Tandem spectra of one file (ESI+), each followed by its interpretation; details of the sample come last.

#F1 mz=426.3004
283.1689		100.0 (C19H23O2+)
339.2315		49.8 (C23H31O2+ (loss of C4H9NO))
284.1721		24.2
340.2347		16.4
88.0761		6.4 (C4H10NO+)
175.1116		6.3 (C12H15O+)
147.1167		4.6 (C11H15+)
121.1012		4.1 (C9H13+)
-> Ion formula C27H40NO3+; adduct and structure open. Class: Benzene and substituted derivatives. tR 4.8 min.

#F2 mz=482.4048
89.0602		100.0
133.0859		68.0
283.1747		32.0 (C12H27O7+)
85.1017		26.5 (C6H13+)
465.3781		23.3 (C25H53O7+ (loss of NH3))
177.1120		21.6
466.3815		9.1
284.1780		5.1
134.0893		5.0
90.0634		4.7
-> C25H56NO7+; most likely C25H52O7 as [M+NH4]+. No structure assigned. Class: Organooxygen compounds. tR 5.6 min.
Structure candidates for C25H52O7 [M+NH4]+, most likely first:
CCCCCCCCCCCCCOCCOCCOCCOCCOCCOCCO, p=0.30
CC(C)CCCCCCCCCCOCCOCCOCCOCCOCCOCCO, p=0.09
something else, p=0.61

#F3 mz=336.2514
336.2507		100.0 (C18H35NNaO3+ (precursor))
116.1072		19.3 (C6H14NO+)
281.1532		7.5
195.0914		6.5
306.1590		5.2
119.0856		5.2 (C9H11+)
107.0858		4.9 (C8H11+)
109.1015		4.1 (C8H13+)
93.0703		4.0 (C7H9+)
81.0704		4.0 (C6H9+)
-> Ion formula C18H35NNaO3+; adduct and structure open. This ion alone may not settle the call. tR 4.7 min.

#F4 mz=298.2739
298.2746		100.0 (C18H36NO2+ (precursor))
83.0860		46.6 (C6H11+)
216.0652		46.0
97.1015		45.0 (C7H13+)
81.0704		42.9 (C6H9+)
95.0860		42.3 (C7H11+)
281.2519		37.3
110.0968		36.8 (C7H12N+)
178.0861		33.4
119.0871		33.1
-> Ion formula C18H36NO2+; adduct and structure open. tR 4.7 min.

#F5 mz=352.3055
89.0601		100.0
133.0859		41.8
195.1225		39.9 (C8H19O5+)
335.2802		35.4 (C18H39O5+ (loss of NH3))
85.1016		23.8 (C6H13+)
336.2855		13.8
177.1120		10.2
107.0705		7.3 (C4H11O3+)
289.2156		6.8
151.0964		6.0 (C6H15O4+)
-> C18H42NO5+; most likely C18H38O5 as [M+NH4]+. No structure assigned. tR 5.3 min.
Structure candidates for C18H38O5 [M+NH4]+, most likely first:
2-[2-[2-(2-decoxyethoxy)ethoxy]ethoxy]ethanol, CCCCCCCCCCOCCOCCOCCOCCO, p=0.37
2-[2-[2-[2-(8-methylnonoxy)ethoxy]ethoxy]ethoxy]ethanol, CC(C)CCCCCCCOCCOCCOCCOCCO, p=0.05
something else, p=0.58

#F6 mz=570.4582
89.0601		100.0 (C4H9O2+)
133.0859		68.8 (C6H13O3+)
85.1017		28.4 (C6H13+)
177.1119		24.3 (C8H17O4+)
553.4303		11.7 (C29H61O9+ (loss of NH3))
371.2270		10.0 (C16H35O9+)
117.0911		7.1 (C6H13O2+)
87.0445		6.0 (C4H7O2+)
134.0892		5.2
554.4344		5.1
-> Level 3: related to the [M+NH4]+ ion of Polidocanol, CCCCCCCCCCCCOCCOCCOCCOCCOCCOCCOCCOCCOCCO, with -CH2O (-30.0106 Da). Likely C29H60O9, observed as [M+NH4]+. The scaffold is a hypothesis. tR 5.5 min.

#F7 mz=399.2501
199.0728		100.0 (C6H16O5P+)
299.1615		41.7 (C12H28O6P+)
101.0965		35.9 (C6H13O+)
83.0861		24.7 (C6H11+)
143.0104		16.5 (C2H8O5P+)
98.9846		16.3 (H4O4P+)
200.0763		7.9
300.1649		6.4
124.9999		6.1 (C2H6O4P+)
-> C18H39O7P, [M+H]+: Tri(butoxyethyl)phosphate or an isomer (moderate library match). CCCCOCCOP(=O)(OCCOCCCC)OCCOCCCC. Belongs to Organic acids and derivatives / Organic phosphoric acids and derivatives. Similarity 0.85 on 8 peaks. tR 5.4 min.

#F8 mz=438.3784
89.0602		100.0
133.0859		73.2
239.1486		46.4 (C10H23O6+)
421.3518		31.7 (C23H49O6+ (loss of NH3))
85.1017		30.1 (C6H13+)
177.1120		14.9
422.3553		11.0
240.1519		6.2
151.0964		5.7 (C6H15O4+)
134.0892		5.7
-> C23H52NO6+; most likely C23H48O6 as [M+NH4]+. No structure assigned. Class: Organooxygen compounds. tR 5.6 min.
Structure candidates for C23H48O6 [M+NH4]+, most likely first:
2-[2-[2-[2-(2-tridecoxyethoxy)ethoxy]ethoxy]ethoxy]ethanol, CCCCCCCCCCCCCOCCOCCOCCOCCOCCO, p=0.30
something else, p=0.70

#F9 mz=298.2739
184.1331		100.0 (C10H18NO2+)
100.1125		33.3
266.2111		25.6
298.2741		18.6 (C18H36NO2+ (precursor))
138.1276		17.7
215.0814		16.4
268.2631		13.7 (C17H34NO+ (loss of CH2O))
121.1013		12.5 (C9H13+)
119.0858		12.5 (C9H11+)
95.0859		12.3 (C7H11+)
-> Ion formula C18H36NO2+; adduct and structure open. tR 4.9 min.

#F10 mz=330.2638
268.2631		100.0 (C17H34NO+ (loss of CH2O3))
269.2664		48.5
81.0704		34.4 (C6H9+)
95.0859		29.7 (C7H11+)
109.1014		27.3 (C8H13+)
93.0703		22.0 (C7H9+)
277.2159		19.8 (C18H29O2+ (loss of 2 H2O + NH3))
121.1012		19.4 (C9H13+)
107.0857		17.5 (C8H11+)
83.0860		15.5 (C6H11+)
-> Ion formula C18H36NO4+; adduct and structure open. tR 4.9 min.

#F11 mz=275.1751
98.0240		100.0 (C4H4NO2+)
182.1175		96.7 (C10H16NO2+ (loss of C6H7N))
85.1017		23.9 (C6H13+)
174.0549		20.6 (C10H8NO2+)
183.1209		13.6
102.1281		8.7 (C6H16N+)
99.0273		4.9
-> Ion formula C16H23N2O2+; adduct and structure open. Class: Benzene and substituted derivatives. tR 4.9 min.

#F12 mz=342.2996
324.2893		100.0 (C20H38NO2+ (loss of H2O))
326.3050		45.8
325.2962		23.7
342.2998		18.8 (C20H40NO3+ (precursor))
88.0762		18.1 (C4H10NO+)
296.2579		15.5 (C18H34NO2+ (loss of C2H6O))
95.0859		14.6 (C7H11+)
109.1014		10.9 (C8H13+)
81.0704		10.8 (C6H9+)
83.0860		9.9 (C6H11+)
-> Ion formula C20H40NO3+; adduct and structure open. tR 5.1 min.

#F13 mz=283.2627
83.0861		100.0 (C6H11+)
95.0859		91.4 (C7H11+)
97.1015		89.6 (C7H13+)
135.1168		82.1 (C10H15+)
81.0704		80.1 (C6H9+)
121.1013		71.6 (C9H13+)
247.2418		70.2 (C18H31+ (loss of 2 H2O))
149.1324		69.6 (C11H17+)
85.1017		60.8 (C6H13+)
109.1014		55.5 (C8H13+)
-> Ion formula C18H35O2+; adduct and structure open. tR 5.5 min.

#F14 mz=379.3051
89.0602		100.0 (C4H9O2+)
133.0859		45.8 (C6H13O3+)
85.1017		23.5 (C6H13+)
239.1486		9.4 (C10H23O6+)
174.1275		7.3
177.1121		6.8 (C8H17O4+)
90.0634		4.7
83.0860		4.6 (C6H11+)
-> Ion formula C20H43O6+; adduct and structure open. Class: Organooxygen compounds. tR 5.3 min.

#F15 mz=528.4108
89.0601		100.0 (C4H9O2+)
133.0858		70.3 (C6H13O3+)
85.1016		38.6 (C6H13+)
177.1119		24.3 (C8H17O4+)
511.3835		15.3 (C26H55O9+ (loss of NH3))
371.2268		8.8 (C16H35O9+)
83.0860		8.7 (C6H11+)
117.0911		6.9 (C6H13O2+)
141.1636		5.8 (C10H21+)
229.2159		5.8 (C14H29O2+)
-> C26H58NO9+; most likely C26H54O9 as [M+NH4]+. No structure assigned. Class: Organooxygen compounds. tR 5.1 min.
Structure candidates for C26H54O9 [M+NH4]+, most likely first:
CCCCCCCCCCOCCOCCOCCOCCOCCOCCOCCOCCO, p=0.46
CC(C)CCCCCCCOCCOCCOCCOCCOCCOCCOCCOCCO, p=0.05
something else, p=0.49

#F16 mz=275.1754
98.0241		100.0 (C4H4NO2+)
182.1175		91.8 (C10H16NO2+ (loss of C6H7N))
85.1017		24.0 (C6H13+)
174.0549		19.6 (C10H8NO2+)
183.1208		12.5
102.1281		8.1 (C6H16N+)
146.0600		5.4 (C9H8NO+)
99.0273		4.5
-> C16H23N2O2+; most likely C16H22N2O2 as [M+H]+. No structure assigned. Class: Benzene and substituted derivatives. tR 5.0 min.

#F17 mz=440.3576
89.0602		100.0 (C4H9O2+)
133.0859		52.6 (C6H13O3+)
85.1017		24.1 (C6H13+)
423.3311		19.6 (C22H47O7+ (loss of NH3))
177.1120		16.9 (C8H17O4+)
283.1747		15.5 (C12H27O7+)
229.2160		8.2 (C14H29O2+)
424.3347		6.5
90.0635		5.3
-> C22H50NO7+; most likely C22H46O7 as [M+NH4]+. No structure assigned. Class: Organooxygen compounds. tR 5.2 min.
Structure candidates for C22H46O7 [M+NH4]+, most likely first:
CCCCCCCCCCOCCOCCOCCOCCOCCOCCO, p=0.45
CC(C)CCCCCCCOCCOCCOCCOCCOCCOCCO, p=0.06
something else, p=0.49

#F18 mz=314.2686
296.2581		100.0 (C18H34NO2+ (loss of H2O))
314.2685		41.5 (C18H36NO3+ (precursor))
298.2738		34.3
297.2621		18.1
95.0859		8.5 (C7H11+)
297.2381		8.3
231.0761		8.0
113.0963		7.0 (C7H13O+)
81.0704		6.4 (C6H9+)
85.1017		6.4 (C6H13+)
-> Ion formula C18H36NO3+; adduct and structure open. tR 4.9 min.

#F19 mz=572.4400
89.0602		100.0 (C4H9O2+)
133.0859		56.9 (C6H13O3+)
85.1017		28.1 (C6H13+)
177.1119		18.7 (C8H17O4+)
227.1275		9.8 (C12H19O4+)
117.0911		7.6 (C6H13O2+)
109.1014		7.4 (C8H13+)
87.0445		7.3 (C4H7O2+)
229.2159		7.0 (C14H29O2+)
555.4101		6.9 (C28H59O10+ (loss of NH3))
-> C28H62NO10+; most likely C28H58O10 as [M+NH4]+. No structure assigned. Class: Organooxygen compounds. tR 5.2 min.
Structure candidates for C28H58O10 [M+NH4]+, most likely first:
CCCCCCCCCCOCCOCCOCCOCCOCCOCCOCCOCCOCCO, p=0.46
CC(C)CCCCCCCOCCOCCOCCOCCOCCOCCOCCOCCOCCO, p=0.05
something else, p=0.49

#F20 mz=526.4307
89.0602		100.0
133.0859		70.4
85.1017		24.6 (C6H13+)
177.1120		20.5
327.2008		18.4 (C14H31O8+)
509.4043		15.9 (C27H57O8+ (loss of NH3))
510.4077		5.8
134.0892		5.3
117.0912		5.3 (C6H13O2+)
90.0634		4.6
-> C27H60NO8+; most likely C27H56O8 as [M+NH4]+. No structure assigned. Class: Organooxygen compounds. tR 5.5 min.
Structure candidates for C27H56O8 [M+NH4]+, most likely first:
CCCCCCCCCCCCCOCCOCCOCCOCCOCCOCCOCCO, p=0.19
CCCCCCCCCCCC(C)OCCOCCOCCOCCOCCOCCOCCO (in silico), p=0.10
something else, p=0.71

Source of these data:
Species named by the depositors: Bike
Acquired on: Q Exactive
Study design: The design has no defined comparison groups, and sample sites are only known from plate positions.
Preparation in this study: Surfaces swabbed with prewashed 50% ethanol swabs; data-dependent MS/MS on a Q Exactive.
Sample metadata: setting: bike and helmet surfaces; material: swab of bike, helmet or lock surface; extract: 50% ethanol swab
Title: Wide MS Course Human Habitat Group 1
Repository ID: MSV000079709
